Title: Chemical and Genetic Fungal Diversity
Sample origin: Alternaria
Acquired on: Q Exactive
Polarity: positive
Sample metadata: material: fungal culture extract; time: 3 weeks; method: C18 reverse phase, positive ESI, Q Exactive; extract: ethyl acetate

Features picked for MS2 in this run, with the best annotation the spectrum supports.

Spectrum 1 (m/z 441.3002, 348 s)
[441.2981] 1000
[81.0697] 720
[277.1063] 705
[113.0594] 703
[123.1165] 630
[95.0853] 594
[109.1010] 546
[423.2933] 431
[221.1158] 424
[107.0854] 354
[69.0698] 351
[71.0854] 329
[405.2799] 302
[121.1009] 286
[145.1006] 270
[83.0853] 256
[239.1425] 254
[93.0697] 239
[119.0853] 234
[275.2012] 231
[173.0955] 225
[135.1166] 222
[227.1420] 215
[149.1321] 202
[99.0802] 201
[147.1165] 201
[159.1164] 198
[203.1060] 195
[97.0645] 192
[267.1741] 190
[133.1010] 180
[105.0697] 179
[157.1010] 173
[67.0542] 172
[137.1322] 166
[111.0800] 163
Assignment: The ion is C28H41O4+. (p = 0.99).
Assigned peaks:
441.2981 = C28H41O4+ (precursor)
267.1741 = C19H23O+
239.1425 = C17H19O+
227.1420 = C16H19O+
221.1158 = C13H17O3+
203.1060 = C13H15O2+
173.0955 = C12H13O+
159.1164 = C12H15+
157.1010 = C12H13+
149.1321 = C11H17+
147.1165 = C11H15+
145.1006 = C11H13+
137.1322 = C10H17+
135.1166 = C10H15+
133.1010 = C10H13+
123.1165 = C9H15+
119.0853 = C9H11+
113.0594 = C6H9O2+
111.0800 = C7H11O+
109.1010 = C8H13+
107.0854 = C8H11+
105.0697 = C8H9+
99.0802 = C6H11O+
97.0645 = C6H9O+
95.0853 = C7H11+
93.0697 = C7H9+
83.0853 = C6H11+
81.0697 = C6H9+
71.0854 = C5H11+
69.0698 = C5H9+
67.0542 = C5H7+

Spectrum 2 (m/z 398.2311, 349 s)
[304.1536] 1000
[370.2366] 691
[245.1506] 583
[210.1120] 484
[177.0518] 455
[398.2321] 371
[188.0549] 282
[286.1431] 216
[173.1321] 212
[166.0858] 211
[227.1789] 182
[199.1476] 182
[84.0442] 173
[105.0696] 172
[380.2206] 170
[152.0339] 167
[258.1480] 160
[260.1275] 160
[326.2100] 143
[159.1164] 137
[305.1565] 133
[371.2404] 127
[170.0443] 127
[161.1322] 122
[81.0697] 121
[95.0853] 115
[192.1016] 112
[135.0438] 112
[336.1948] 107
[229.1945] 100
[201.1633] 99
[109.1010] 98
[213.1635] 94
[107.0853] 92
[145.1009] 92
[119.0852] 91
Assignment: C24H32NO4+; most likely C24H31NO4 as [M+H]+. No structure assigned. (p = 0.93).
Assigned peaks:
398.2321 = C24H32NO4+ (precursor)
380.2206 = C24H30NO3+ (H2O lost)
370.2366 = C23H32NO3+ (CO lost)
336.1948 = C22H26NO2+ (C2H6O2 lost)
326.2100 = C21H28NO2+ (C3H4O2 lost)
304.1536 = C17H22NO4+ (C7H10 lost)
286.1431 = C17H20NO3+
260.1275 = C15H18NO3+
258.1480 = C16H20NO2+
229.1945 = C17H25+
227.1789 = C17H23+
213.1635 = C16H21+
210.1120 = C11H16NO3+
201.1633 = C15H21+
199.1476 = C15H19+
192.1016 = C11H14NO2+
173.1321 = C13H17+
170.0443 = C7H8NO4+
166.0858 = C9H12NO2+
161.1322 = C12H17+
159.1164 = C12H15+
152.0339 = C7H6NO3+
145.1009 = C11H13+
135.0438 = C8H7O2+
119.0852 = C9H11+
109.1010 = C8H13+
107.0853 = C8H11+
105.0696 = C8H9+
95.0853 = C7H11+
84.0442 = C4H6NO+
81.0697 = C6H9+
Candidates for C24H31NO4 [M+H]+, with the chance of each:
Altercrasin E, CC=CC1C=C2C=CC3CC(C)CCC3C2(C)C(=O)C12C(=O)NC(C(C)O)C2=O: 0.10
CC=CC=CC1C=CC2CC(C)C=CC2C1(C)C(O)=C1C(=O)NC(C(C)O)C1=O (in silico): 0.10
none of these: 0.80

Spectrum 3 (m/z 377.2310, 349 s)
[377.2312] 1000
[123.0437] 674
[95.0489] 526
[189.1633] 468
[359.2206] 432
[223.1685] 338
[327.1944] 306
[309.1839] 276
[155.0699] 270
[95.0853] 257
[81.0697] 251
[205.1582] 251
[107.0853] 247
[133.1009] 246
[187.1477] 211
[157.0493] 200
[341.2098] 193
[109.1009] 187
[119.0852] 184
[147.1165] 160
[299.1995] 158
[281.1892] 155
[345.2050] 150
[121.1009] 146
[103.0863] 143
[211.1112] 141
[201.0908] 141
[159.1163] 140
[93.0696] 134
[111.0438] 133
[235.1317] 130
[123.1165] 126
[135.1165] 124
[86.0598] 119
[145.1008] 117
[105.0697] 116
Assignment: The ion is C22H33O5+. Likely class: Prenol lipids. (p = 1.00).
Assigned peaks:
377.2312 = C22H33O5+ (precursor)
359.2206 = C22H31O4+ (H2O lost)
345.2050 = C21H29O4+ (CH4O lost)
341.2098 = C22H29O3+ (2 H2O lost)
327.1944 = C21H27O3+ (CH6O2 lost)
309.1839 = C21H25O2+ (CH8O3 lost)
299.1995 = C20H27O2+ (C2H6O3 lost)
281.1892 = C20H25O+ (C2H8O4 lost)
235.1317 = C14H19O3+
223.1685 = C14H23O2+
205.1582 = C14H21O+
201.0908 = C13H13O2+
189.1633 = C14H21+
187.1477 = C14H19+
159.1163 = C12H15+
157.0493 = C7H9O4+
155.0699 = C8H11O3+
147.1165 = C11H15+
145.1008 = C11H13+
135.1165 = C10H15+
133.1009 = C10H13+
123.1165 = C9H15+
123.0437 = C7H7O2+
119.0852 = C9H11+
111.0438 = C6H7O2+
109.1009 = C8H13+
107.0853 = C8H11+
105.0697 = C8H9+
95.0853 = C7H11+
95.0489 = C6H7O+
93.0696 = C7H9+
81.0697 = C6H9+

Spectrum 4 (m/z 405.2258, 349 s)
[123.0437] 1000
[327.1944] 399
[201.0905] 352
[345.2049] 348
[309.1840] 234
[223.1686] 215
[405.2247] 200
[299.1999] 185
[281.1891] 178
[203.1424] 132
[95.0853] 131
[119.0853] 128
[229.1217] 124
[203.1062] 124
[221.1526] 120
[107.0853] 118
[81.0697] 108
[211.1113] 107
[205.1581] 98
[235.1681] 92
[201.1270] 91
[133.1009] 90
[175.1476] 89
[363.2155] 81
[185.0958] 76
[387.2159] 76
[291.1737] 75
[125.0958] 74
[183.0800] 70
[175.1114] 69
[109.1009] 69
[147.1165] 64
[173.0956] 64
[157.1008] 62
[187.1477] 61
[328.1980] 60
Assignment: The ion is C23H33O6+. (p = 1.00).
Assigned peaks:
405.2247 = C23H33O6+ (precursor)
387.2159 = C23H31O5+ (H2O lost)
363.2155 = C21H31O5+ (C2H2O lost)
345.2049 = C21H29O4+ (C2H4O2 lost)
327.1944 = C21H27O3+ (C2H6O3 lost)
309.1840 = C21H25O2+ (C2H8O4 lost)
299.1999 = C20H27O2+
291.1737 = C21H23O+
281.1891 = C20H25O+
235.1681 = C15H23O2+
229.1217 = C15H17O2+
223.1686 = C14H23O2+
221.1526 = C14H21O2+
211.1113 = C15H15O+
205.1581 = C14H21O+
203.1424 = C14H19O+
203.1062 = C13H15O2+
201.1270 = C14H17O+
201.0905 = C13H13O2+
187.1477 = C14H19+
185.0958 = C13H13O+
183.0800 = C13H11O+
175.1476 = C13H19+
175.1114 = C12H15O+
173.0956 = C12H13O+
157.1008 = C12H13+
147.1165 = C11H15+
133.1009 = C10H13+
125.0958 = C8H13O+
123.0437 = C7H7O2+
119.0853 = C9H11+
109.1009 = C8H13+
107.0853 = C8H11+
95.0853 = C7H11+
81.0697 = C6H9+

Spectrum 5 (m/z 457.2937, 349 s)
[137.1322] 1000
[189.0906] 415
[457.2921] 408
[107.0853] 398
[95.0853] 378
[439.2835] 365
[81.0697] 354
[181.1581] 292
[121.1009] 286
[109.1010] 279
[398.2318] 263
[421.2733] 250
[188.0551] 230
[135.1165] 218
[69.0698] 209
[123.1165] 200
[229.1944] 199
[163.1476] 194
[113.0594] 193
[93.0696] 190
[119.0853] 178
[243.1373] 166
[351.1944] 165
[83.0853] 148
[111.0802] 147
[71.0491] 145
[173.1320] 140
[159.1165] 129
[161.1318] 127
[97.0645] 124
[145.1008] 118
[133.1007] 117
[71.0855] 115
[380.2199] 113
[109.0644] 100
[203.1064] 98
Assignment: The ion is C28H41O5+. (p = 1.00).
Assigned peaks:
457.2921 = C28H41O5+ (precursor)
439.2835 = C28H39O4+ (H2O lost)
421.2733 = C28H37O3+ (2 H2O lost)
243.1373 = C16H19O2+
229.1944 = C17H25+
203.1064 = C13H15O2+
189.0906 = C12H13O2+
181.1581 = C12H21O+
173.1320 = C13H17+
163.1476 = C12H19+
161.1318 = C12H17+
159.1165 = C12H15+
145.1008 = C11H13+
137.1322 = C10H17+
135.1165 = C10H15+
133.1007 = C10H13+
123.1165 = C9H15+
119.0853 = C9H11+
113.0594 = C6H9O2+
111.0802 = C7H11O+
109.1010 = C8H13+
109.0644 = C7H9O+
107.0853 = C8H11+
97.0645 = C6H9O+
95.0853 = C7H11+
93.0696 = C7H9+
83.0853 = C6H11+
81.0697 = C6H9+
71.0855 = C5H11+
71.0491 = C4H7O+
69.0698 = C5H9+

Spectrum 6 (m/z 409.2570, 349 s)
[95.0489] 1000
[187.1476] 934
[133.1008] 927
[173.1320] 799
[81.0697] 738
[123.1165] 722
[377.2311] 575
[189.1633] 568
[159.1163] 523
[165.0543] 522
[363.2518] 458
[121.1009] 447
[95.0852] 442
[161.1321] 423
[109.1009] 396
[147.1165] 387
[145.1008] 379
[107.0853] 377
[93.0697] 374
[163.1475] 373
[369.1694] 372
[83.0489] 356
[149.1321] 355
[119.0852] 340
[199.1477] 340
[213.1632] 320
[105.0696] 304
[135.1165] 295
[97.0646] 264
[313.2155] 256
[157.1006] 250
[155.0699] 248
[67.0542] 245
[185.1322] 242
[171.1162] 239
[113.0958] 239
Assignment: Tentative composition C23H37O6+. (p = 0.87).
Assigned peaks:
377.2311 = C22H33O5+ (CH4O lost)
363.2518 = C22H35O4+ (CH2O2 lost)
313.2155 = C21H29O2+ (C2H8O4 lost)
213.1632 = C16H21+
199.1477 = C15H19+
189.1633 = C14H21+
187.1476 = C14H19+
185.1322 = C14H17+
173.1320 = C13H17+
171.1162 = C13H15+
165.0543 = C9H9O3+
163.1475 = C12H19+
161.1321 = C12H17+
159.1163 = C12H15+
157.1006 = C12H13+
155.0699 = C8H11O3+
149.1321 = C11H17+
147.1165 = C11H15+
145.1008 = C11H13+
135.1165 = C10H15+
133.1008 = C10H13+
123.1165 = C9H15+
119.0852 = C9H11+
113.0958 = C7H13O+
109.1009 = C8H13+
107.0853 = C8H11+
105.0696 = C8H9+
97.0646 = C6H9O+
95.0852 = C7H11+
95.0489 = C6H7O+
93.0697 = C7H9+
83.0489 = C5H7O+
81.0697 = C6H9+
67.0542 = C5H7+

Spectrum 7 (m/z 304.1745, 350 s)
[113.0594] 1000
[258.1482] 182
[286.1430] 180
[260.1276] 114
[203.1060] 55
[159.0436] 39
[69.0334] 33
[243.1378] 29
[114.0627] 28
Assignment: C14H26NO6+; most likely C14H22O6 as [M+NH4]+. No structure assigned. (p = 0.94).
Assigned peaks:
203.1060 = C13H15O2+
113.0594 = C6H9O2+
Candidates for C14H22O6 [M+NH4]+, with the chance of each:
C=C(C)C(=O)OCCOCCOCCOC(=O)C(=C)C: 0.59
none of these: 0.41

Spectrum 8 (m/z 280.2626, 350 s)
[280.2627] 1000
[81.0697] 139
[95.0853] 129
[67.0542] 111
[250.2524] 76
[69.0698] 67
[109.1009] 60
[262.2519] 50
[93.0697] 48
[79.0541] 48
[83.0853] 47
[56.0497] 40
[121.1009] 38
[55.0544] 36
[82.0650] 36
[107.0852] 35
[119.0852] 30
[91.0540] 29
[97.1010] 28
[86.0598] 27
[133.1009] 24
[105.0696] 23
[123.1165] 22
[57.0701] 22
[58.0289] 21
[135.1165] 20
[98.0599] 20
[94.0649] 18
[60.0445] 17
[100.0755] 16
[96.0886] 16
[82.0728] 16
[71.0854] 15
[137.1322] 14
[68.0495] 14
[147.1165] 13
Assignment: The ion is C18H34NO+. (p = 0.99).
Assigned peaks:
280.2627 = C18H34NO+ (precursor)
262.2519 = C18H32N+ (H2O lost)
250.2524 = C17H32N+ (CH2O lost)
147.1165 = C11H15+
137.1322 = C10H17+
135.1165 = C10H15+
133.1009 = C10H13+
123.1165 = C9H15+
119.0852 = C9H11+
109.1009 = C8H13+
107.0852 = C8H11+
105.0696 = C8H9+
100.0755 = C5H10NO+
98.0599 = C5H8NO+
97.1010 = C7H13+
95.0853 = C7H11+
94.0649 = C6H8N+
93.0697 = C7H9+
91.0540 = C7H7+
86.0598 = C4H8NO+
83.0853 = C6H11+
82.0650 = C5H8N+
81.0697 = C6H9+
79.0541 = C6H7+
71.0854 = C5H11+
69.0698 = C5H9+
68.0495 = C4H6N+
67.0542 = C5H7+
60.0445 = C2H6NO+
58.0289 = C2H4NO+
57.0701 = C4H9+
56.0497 = C3H6N+
55.0544 = C4H7+

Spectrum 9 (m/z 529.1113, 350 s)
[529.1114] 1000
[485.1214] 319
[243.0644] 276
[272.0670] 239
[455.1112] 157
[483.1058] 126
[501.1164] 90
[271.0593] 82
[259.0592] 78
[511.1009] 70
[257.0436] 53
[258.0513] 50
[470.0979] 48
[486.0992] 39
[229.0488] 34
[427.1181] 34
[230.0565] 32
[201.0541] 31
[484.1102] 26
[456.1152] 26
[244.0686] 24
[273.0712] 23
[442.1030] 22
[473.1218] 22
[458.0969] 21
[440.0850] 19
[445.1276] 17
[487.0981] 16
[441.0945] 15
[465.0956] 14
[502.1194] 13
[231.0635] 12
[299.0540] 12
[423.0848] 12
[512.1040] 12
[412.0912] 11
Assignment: The ion is C29H21O10+. (p = 1.00).
Assigned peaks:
529.1114 = C29H21O10+ (precursor)
511.1009 = C29H19O9+ (H2O lost)
501.1164 = C28H21O9+ (CO lost)
485.1214 = C28H21O8+ (CO2 lost)
483.1058 = C28H19O8+ (CH2O2 lost)
473.1218 = C27H21O8+ (C2O2 lost)
470.0979 = C27H18O8+•
465.0956 = C28H17O7+ (CH2O2 + H2O lost)
455.1112 = C27H19O7+ (C2H2O3 lost)
445.1276 = C26H21O7+ (C3O3 lost)
441.0945 = C26H17O7+ (C3H4O3 lost)
427.1181 = C26H19O6+
272.0670 = C15H12O5+•
271.0593 = C15H11O5+
259.0592 = C14H11O5+
258.0513 = C14H10O5+•
257.0436 = C14H9O5+
243.0644 = C14H11O4+
229.0488 = C13H9O4+
201.0541 = C12H9O3+

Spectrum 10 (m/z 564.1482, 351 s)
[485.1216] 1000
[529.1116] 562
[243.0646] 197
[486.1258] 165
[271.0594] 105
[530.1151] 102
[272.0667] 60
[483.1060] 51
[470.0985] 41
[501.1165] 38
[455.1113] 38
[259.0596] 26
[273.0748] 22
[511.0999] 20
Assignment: C29H26NO11+; most likely C29H22O11 as [M+NH4]+. No structure assigned. (p = 0.97).
Assigned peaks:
529.1116 = C29H21O10+ (H2O + NH3 lost)
485.1216 = C28H21O8+ (CH5NO3 lost)
483.1060 = C28H19O8+ (CH7NO3 lost)
271.0594 = C15H11O5+
243.0646 = C14H11O4+

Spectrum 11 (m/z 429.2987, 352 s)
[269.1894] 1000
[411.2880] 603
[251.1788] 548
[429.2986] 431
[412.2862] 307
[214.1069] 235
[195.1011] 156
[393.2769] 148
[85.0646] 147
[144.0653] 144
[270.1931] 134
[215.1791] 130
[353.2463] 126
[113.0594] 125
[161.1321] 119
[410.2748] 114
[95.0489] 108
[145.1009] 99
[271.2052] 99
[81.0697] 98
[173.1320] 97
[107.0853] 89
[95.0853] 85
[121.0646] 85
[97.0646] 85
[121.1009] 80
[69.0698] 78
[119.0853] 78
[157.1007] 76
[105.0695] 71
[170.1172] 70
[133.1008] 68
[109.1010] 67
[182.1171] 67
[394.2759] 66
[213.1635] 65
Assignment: The ion is C27H41O4+. (p = 1.00).
Assigned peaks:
429.2986 = C27H41O4+ (precursor)
411.2880 = C27H39O3+ (H2O lost)
393.2769 = C27H37O2+ (2 H2O lost)
353.2463 = C24H33O2+ (C3H8O2 lost)
271.2052 = C19H27O+
269.1894 = C19H25O+
251.1788 = C19H23+
215.1791 = C16H23+
213.1635 = C16H21+
195.1011 = C11H15O3+
173.1320 = C13H17+
161.1321 = C12H17+
157.1007 = C12H13+
145.1009 = C11H13+
133.1008 = C10H13+
121.0646 = C8H9O+
119.0853 = C9H11+
113.0594 = C6H9O2+
109.1010 = C8H13+
107.0853 = C8H11+
105.0695 = C8H9+
97.0646 = C6H9O+
95.0853 = C7H11+
95.0489 = C6H7O+
85.0646 = C5H9O+
81.0697 = C6H9+
69.0698 = C5H9+

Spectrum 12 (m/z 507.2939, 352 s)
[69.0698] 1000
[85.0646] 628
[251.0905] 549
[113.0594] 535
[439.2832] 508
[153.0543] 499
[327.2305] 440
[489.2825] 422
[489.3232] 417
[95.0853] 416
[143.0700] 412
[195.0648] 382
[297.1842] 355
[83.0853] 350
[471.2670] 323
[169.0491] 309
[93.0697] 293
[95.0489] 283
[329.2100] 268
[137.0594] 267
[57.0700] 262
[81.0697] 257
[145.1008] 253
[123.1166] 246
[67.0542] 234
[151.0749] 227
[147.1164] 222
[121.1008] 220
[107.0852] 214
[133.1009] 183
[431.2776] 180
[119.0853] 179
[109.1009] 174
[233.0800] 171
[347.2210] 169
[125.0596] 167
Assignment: Tentative composition C28H43O8+. (p = 0.88).
Assigned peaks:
489.2825 = C28H41O7+ (H2O lost)
431.2776 = C26H39O5+ (C2H4O3 lost)
347.2210 = C21H31O4+
329.2100 = C21H29O3+
327.2305 = C22H31O2+
297.1842 = C20H25O2+
251.0905 = C13H15O5+
233.0800 = C13H13O4+
195.0648 = C10H11O4+
169.0491 = C8H9O4+
153.0543 = C8H9O3+
151.0749 = C9H11O2+
147.1164 = C11H15+
145.1008 = C11H13+
143.0700 = C7H11O3+
137.0594 = C8H9O2+
133.1009 = C10H13+
125.0596 = C7H9O2+
123.1166 = C9H15+
119.0853 = C9H11+
113.0594 = C6H9O2+
109.1009 = C8H13+
107.0852 = C8H11+
95.0853 = C7H11+
95.0489 = C6H7O+
93.0697 = C7H9+
85.0646 = C5H9O+
83.0853 = C6H11+
81.0697 = C6H9+
69.0698 = C5H9+
67.0542 = C5H7+
57.0700 = C4H9+

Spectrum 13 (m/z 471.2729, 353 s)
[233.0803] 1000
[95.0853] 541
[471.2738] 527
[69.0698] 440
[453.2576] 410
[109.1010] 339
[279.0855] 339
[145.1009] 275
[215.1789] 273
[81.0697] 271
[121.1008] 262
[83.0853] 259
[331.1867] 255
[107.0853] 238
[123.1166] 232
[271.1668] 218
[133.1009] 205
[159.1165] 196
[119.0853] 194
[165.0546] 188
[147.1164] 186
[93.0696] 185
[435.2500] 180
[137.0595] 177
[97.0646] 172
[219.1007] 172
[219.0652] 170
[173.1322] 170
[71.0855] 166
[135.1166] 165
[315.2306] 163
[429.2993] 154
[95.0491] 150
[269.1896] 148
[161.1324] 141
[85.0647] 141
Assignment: The ion is C28H39O6+. (p = 0.97).
Assigned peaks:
471.2738 = C28H39O6+ (precursor)
315.2306 = C21H31O2+
279.0855 = C14H15O6+
269.1896 = C19H25O+
233.0803 = C13H13O4+
219.1007 = C13H15O3+
219.0652 = C12H11O4+
215.1789 = C16H23+
173.1322 = C13H17+
165.0546 = C9H9O3+
161.1324 = C12H17+
159.1165 = C12H15+
147.1164 = C11H15+
145.1009 = C11H13+
137.0595 = C8H9O2+
135.1166 = C10H15+
133.1009 = C10H13+
123.1166 = C9H15+
119.0853 = C9H11+
109.1010 = C8H13+
107.0853 = C8H11+
97.0646 = C6H9O+
95.0853 = C7H11+
95.0491 = C6H7O+
93.0696 = C7H9+
85.0647 = C5H9O+
83.0853 = C6H11+
81.0697 = C6H9+
71.0855 = C5H11+
69.0698 = C5H9+

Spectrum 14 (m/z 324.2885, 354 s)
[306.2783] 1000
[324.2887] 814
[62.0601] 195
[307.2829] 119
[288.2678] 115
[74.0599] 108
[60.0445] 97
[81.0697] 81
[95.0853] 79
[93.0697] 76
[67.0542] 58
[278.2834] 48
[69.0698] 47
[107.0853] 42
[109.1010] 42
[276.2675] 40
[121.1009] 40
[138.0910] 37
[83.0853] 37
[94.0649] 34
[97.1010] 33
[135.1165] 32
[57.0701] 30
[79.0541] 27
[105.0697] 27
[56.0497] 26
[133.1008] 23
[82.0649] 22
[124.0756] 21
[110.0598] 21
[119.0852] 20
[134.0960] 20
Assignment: The ion is C20H38NO2+. (p = 1.00).
Assigned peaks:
324.2887 = C20H38NO2+ (precursor)
306.2783 = C20H36NO+ (H2O lost)
288.2678 = C20H34N+ (2 H2O lost)
278.2834 = C19H36N+ (CH2O2 lost)
276.2675 = C19H34N+ (CH4O2 lost)
109.1010 = C8H13+
107.0853 = C8H11+
95.0853 = C7H11+
93.0697 = C7H9+
81.0697 = C6H9+
74.0599 = C3H8NO+
69.0698 = C5H9+
67.0542 = C5H7+
62.0601 = C2H8NO+
60.0445 = C2H6NO+

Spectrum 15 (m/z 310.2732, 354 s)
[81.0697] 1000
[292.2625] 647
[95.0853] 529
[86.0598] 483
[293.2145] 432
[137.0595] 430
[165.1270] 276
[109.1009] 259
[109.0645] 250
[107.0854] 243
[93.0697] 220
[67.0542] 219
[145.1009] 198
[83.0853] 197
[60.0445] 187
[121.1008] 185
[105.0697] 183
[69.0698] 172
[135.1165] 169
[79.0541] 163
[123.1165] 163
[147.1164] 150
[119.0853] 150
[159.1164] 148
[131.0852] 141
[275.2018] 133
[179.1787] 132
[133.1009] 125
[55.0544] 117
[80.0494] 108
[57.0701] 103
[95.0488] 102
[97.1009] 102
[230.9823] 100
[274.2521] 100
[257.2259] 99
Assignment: The ion is C19H36NO2+. (p = 1.00).
Assigned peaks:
292.2625 = C19H34NO+ (H2O lost)
274.2521 = C19H32N+ (2 H2O lost)
257.2259 = C19H29+ (2 H2O + NH3 lost)
179.1787 = C13H23+
165.1270 = C11H17O+
159.1164 = C12H15+
147.1164 = C11H15+
145.1009 = C11H13+
137.0595 = C8H9O2+
135.1165 = C10H15+
133.1009 = C10H13+
131.0852 = C10H11+
123.1165 = C9H15+
119.0853 = C9H11+
109.1009 = C8H13+
109.0645 = C7H9O+
107.0854 = C8H11+
105.0697 = C8H9+
97.1009 = C7H13+
95.0853 = C7H11+
95.0488 = C6H7O+
93.0697 = C7H9+
86.0598 = C4H8NO+
83.0853 = C6H11+
81.0697 = C6H9+
80.0494 = C5H6N+
79.0541 = C6H7+
69.0698 = C5H9+
67.0542 = C5H7+
60.0445 = C2H6NO+
57.0701 = C4H9+
55.0544 = C4H7+

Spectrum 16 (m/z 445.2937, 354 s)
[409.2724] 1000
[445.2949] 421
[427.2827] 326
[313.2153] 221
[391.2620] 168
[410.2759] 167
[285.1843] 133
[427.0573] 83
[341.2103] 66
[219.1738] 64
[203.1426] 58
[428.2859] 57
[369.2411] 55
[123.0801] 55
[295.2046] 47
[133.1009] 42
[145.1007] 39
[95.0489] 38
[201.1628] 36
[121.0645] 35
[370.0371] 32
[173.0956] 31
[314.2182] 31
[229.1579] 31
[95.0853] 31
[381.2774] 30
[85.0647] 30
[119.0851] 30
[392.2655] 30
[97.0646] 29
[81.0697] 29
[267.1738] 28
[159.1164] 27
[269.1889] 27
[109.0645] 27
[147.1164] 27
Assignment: The ion is C27H41O5+. (p = 1.00).
Assigned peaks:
445.2949 = C27H41O5+ (precursor)
427.2827 = C27H39O4+ (H2O lost)
409.2724 = C27H37O3+ (2 H2O lost)
391.2620 = C27H35O2+ (3 H2O lost)
369.2411 = C24H33O3+ (C3H8O2 lost)
341.2103 = C22H29O3+
313.2153 = C21H29O2+
295.2046 = C21H27O+
285.1843 = C19H25O2+
219.1738 = C15H23O+
203.1426 = C14H19O+
133.1009 = C10H13+
123.0801 = C8H11O+

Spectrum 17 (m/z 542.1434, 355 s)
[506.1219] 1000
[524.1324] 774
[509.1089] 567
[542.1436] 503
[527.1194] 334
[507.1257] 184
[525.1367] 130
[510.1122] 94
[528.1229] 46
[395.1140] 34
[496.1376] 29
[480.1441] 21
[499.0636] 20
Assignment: C30H24NO9+; most likely C30H23NO9 as [M+H]+. No structure assigned. (p = 0.94).
Assigned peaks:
542.1436 = C30H24NO9+ (precursor)
527.1194 = C29H21NO9+•
524.1324 = C30H22NO8+ (H2O lost)
509.1089 = C29H19NO8+•
506.1219 = C30H20NO7+ (2 H2O lost)
Candidates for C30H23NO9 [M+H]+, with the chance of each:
CC=CC=Cc1cc2cc3c(c(O)c2c(=O)[nH]1)C1(CC3)C(=O)c2c(O)c3c(c(O)c2C1O)C(=O)C=C(OC)C3=O: 0.22
COC1=C(C(=O)O)C(C)C2(O)C3Nc4c(cc(O)c5c4C(=O)c4c(O)ccc(O)c4C5=O)C2C1c1ccccc13: 0.06
none of these: 0.72

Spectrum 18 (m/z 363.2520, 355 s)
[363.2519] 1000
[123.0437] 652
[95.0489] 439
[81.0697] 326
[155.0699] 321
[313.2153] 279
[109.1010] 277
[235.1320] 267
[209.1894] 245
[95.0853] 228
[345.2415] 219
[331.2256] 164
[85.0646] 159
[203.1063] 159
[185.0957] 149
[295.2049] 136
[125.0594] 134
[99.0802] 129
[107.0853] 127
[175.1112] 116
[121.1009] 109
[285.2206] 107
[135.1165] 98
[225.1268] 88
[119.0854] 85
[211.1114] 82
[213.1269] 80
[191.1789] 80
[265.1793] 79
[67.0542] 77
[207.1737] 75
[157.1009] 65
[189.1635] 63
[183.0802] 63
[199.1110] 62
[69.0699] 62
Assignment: The ion is C22H35O4+. Likely class: Prenol lipids. (p = 1.00).
Assigned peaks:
363.2519 = C22H35O4+ (precursor)
345.2415 = C22H33O3+ (H2O lost)
331.2256 = C21H31O3+ (CH4O lost)
313.2153 = C21H29O2+ (CH6O2 lost)
295.2049 = C21H27O+ (CH8O3 lost)
285.2206 = C20H29O+ (C2H6O3 lost)
265.1793 = C16H25O3+ (C6H10O lost)
235.1320 = C14H19O3+
209.1894 = C14H25O+
207.1737 = C14H23O+
203.1063 = C13H15O2+
199.1110 = C14H15O+
191.1789 = C14H23+
189.1635 = C14H21+
185.0957 = C13H13O+
183.0802 = C13H11O+
175.1112 = C12H15O+
157.1009 = C12H13+
155.0699 = C8H11O3+
135.1165 = C10H15+
125.0594 = C7H9O2+
123.0437 = C7H7O2+
119.0854 = C9H11+
109.1010 = C8H13+
107.0853 = C8H11+
99.0802 = C6H11O+
95.0853 = C7H11+
95.0489 = C6H7O+
85.0646 = C5H9O+
81.0697 = C6H9+
69.0699 = C5H9+
67.0542 = C5H7+
